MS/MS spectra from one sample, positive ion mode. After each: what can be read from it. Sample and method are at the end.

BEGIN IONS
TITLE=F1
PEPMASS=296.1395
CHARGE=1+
70.066 14 C4H8N+
95.097 5
125.071 13 C6H9N2O+
130.065 16 C9H8N+
143.073 5
144.081 46 C10H10N+
154.065 15 C11H8N+
156.081 13 C11H10N+
171.092 21 C11H11N2+
182.060 100 C12H8NO+
184.077 5 C12H10NO+
194.118 8
199.087 23 C12H11N2O+ (C5H7NO lost)
223.123 6 C15H15N2+ (C2H3NO2 lost)
232.134 6
250.107 9
268.145 9 C16H18N3O+ (CO lost)
296.139 43 C17H18N3O2+ precursor
END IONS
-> Ion C17H18N3O2+, likely [M+H]+ of C17H17N3O2; structure open. (p = 0.97). It comes off at 3.5 min.
Candidates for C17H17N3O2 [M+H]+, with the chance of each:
O=C1C2Cc3c([nH]c4ccccc34)CN2C(=O)C2CCCN12 (48%)
Cc1[nH]c2ccccc2c1C=C1NC(=O)C2CCCN2C1=O (5%)
O=C1C2Cc3c([nH]c4ccccc34)CN2C(=O)CN1C1CC1 (4%)
not listed (43%)

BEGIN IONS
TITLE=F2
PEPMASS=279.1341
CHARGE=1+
67.915 5
69.071 87 C5H9+
70.030 8 C3H4NO+
98.024 29 C4H4NO2+
112.076 7 C6H10NO+
114.055 28 C5H8NO2+
127.039 5 C6H7O3+
140.071 100 C7H10NO2+
141.066 14 C6H9N2O2+
166.050 23 C8H8NO3+
166.087 6 C9H12NO2+
195.092 19 C13H11N2+ (CH8O4 lost)
205.133 11 C12H17N2O+ (C2H2O3 lost)
211.071 74 C9H11N2O4+ (C5H8 lost)
220.772 23
233.131 15
237.089 5
279.131 11
END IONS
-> Composition C14H19N2O4+; not identified further. (p = 0.97). It comes off at 3.5 min.

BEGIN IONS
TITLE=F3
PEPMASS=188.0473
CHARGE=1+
146.060 4
149.045 9
153.078 5
158.001 4
167.055 47
173.024 100 C7H8ClNO2+•
188.047 40 C8H11ClNO2+ precursor
END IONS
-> Composition C8H11ClNO2+; not identified further. Possibly formed in the source. (p = 0.96). It comes off at 3.5 min.

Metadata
The study covers: Botrytis cinerea, Bacillus subtilis
MS platform: Q Exactive HF
Preparation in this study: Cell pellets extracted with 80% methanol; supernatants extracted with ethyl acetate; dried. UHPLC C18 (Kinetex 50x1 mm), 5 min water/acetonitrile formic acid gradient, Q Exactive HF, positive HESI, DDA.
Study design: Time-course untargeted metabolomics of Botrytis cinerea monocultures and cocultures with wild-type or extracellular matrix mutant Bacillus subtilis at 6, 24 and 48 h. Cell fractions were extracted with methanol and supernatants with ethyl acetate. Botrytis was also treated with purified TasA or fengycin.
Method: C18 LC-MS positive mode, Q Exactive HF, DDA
Dataset: Botrytis-Bacillus - Interaction
